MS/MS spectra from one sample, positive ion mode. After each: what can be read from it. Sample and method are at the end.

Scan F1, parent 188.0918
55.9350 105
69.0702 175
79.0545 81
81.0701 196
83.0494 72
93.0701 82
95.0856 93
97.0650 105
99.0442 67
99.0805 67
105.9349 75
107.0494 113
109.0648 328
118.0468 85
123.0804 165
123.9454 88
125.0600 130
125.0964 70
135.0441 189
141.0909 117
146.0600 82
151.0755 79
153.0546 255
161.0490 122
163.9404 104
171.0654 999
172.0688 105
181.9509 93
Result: Ion C8H14NO4+, likely [M+NH4]+ of C8H10O4; structure open. Confidence 0.96. It comes off at 0.9 min.
Peak assignments: 69.0702 C5H9+ loss of C3H5NO4; 79.0545 C6H7+ loss of C2H7NO4; 81.0701 C6H9+ loss of C2H5NO4; 83.0494 C5H7O+ loss of C3H7NO3; 93.0701 C7H9+ loss of CH5NO4; 95.0856 C7H11+ loss of CH3NO4; 97.0650 C6H9O+ loss of C2H5NO3; 99.0442 C5H7O2+ loss of C3H7NO2; 99.0805 C6H11O+ loss of C2H3NO3; 107.0494 C7H7O+ loss of CH7NO3; 109.0648 C7H9O+ loss of CH5NO3; 125.0600 C7H9O2+ loss of CH5NO2; 135.0441 C8H7O2+ loss of 2 H2O + NH3; 153.0546 C8H9O3+ loss of H2O + NH3; 171.0654 C8H11O4+ loss of NH3

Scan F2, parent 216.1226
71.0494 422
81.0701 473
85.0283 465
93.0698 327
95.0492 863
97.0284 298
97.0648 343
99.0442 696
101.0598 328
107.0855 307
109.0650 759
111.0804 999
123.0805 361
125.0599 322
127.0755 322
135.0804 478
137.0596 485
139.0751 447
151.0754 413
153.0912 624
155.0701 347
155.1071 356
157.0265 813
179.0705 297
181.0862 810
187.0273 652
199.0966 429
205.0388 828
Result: Ion C10H18NO4+, likely [M+NH4]+ of C10H14O4; structure open. Confidence 0.99. It comes off at 0.9 min.
Peak assignments: 71.0494 C4H7O+ loss of C6H11NO3; 81.0701 C6H9+ loss of C4H9NO4; 85.0283 C4H5O2+ loss of C6H13NO2; 93.0698 C7H9+ loss of C3H9NO4; 95.0492 C6H7O+ loss of C4H11NO3; 97.0284 C5H5O2+ loss of C5H13NO2; 97.0648 C6H9O+ loss of C4H9NO3; 99.0442 C5H7O2+ loss of C5H11NO2; 101.0598 C5H9O2+ loss of C5H9NO2; 107.0855 C8H11+ loss of C2H7NO4; 109.0650 C7H9O+ loss of C3H9NO3; 111.0804 C7H11O+ loss of C3H7NO3; 125.0599 C7H9O2+ loss of C3H9NO2; 127.0755 C7H11O2+ loss of C3H7NO2; 135.0804 C9H11O+ loss of CH7NO3; 137.0596 C8H9O2+ loss of C2H9NO2; 139.0751 C8H11O2+ loss of C2H7NO2; 151.0754 C9H11O2+ loss of CH7NO2; 153.0912 C9H13O2+ loss of CH5NO2; 155.0701 C8H11O3+ loss of C2H7NO; 155.1071 C9H15O2+ loss of CH3NO2; 181.0862 C10H13O3+ loss of H2O + NH3; 199.0966 C10H15O4+ loss of NH3

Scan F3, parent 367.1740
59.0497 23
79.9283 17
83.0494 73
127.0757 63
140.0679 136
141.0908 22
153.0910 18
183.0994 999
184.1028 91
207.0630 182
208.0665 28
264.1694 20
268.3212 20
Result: Unassigned. It comes off at 0.9 min.

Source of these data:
Organism: Homo sapiens
Mass spectrometer: Q Exactive
Study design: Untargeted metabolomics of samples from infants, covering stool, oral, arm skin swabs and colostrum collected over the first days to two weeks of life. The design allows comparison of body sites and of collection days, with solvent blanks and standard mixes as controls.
This injection: time: day 1; material: arm skin swab; method: C18 reverse phase, positive ESI, Q Exactive; extract: ethanol-water (9:1)
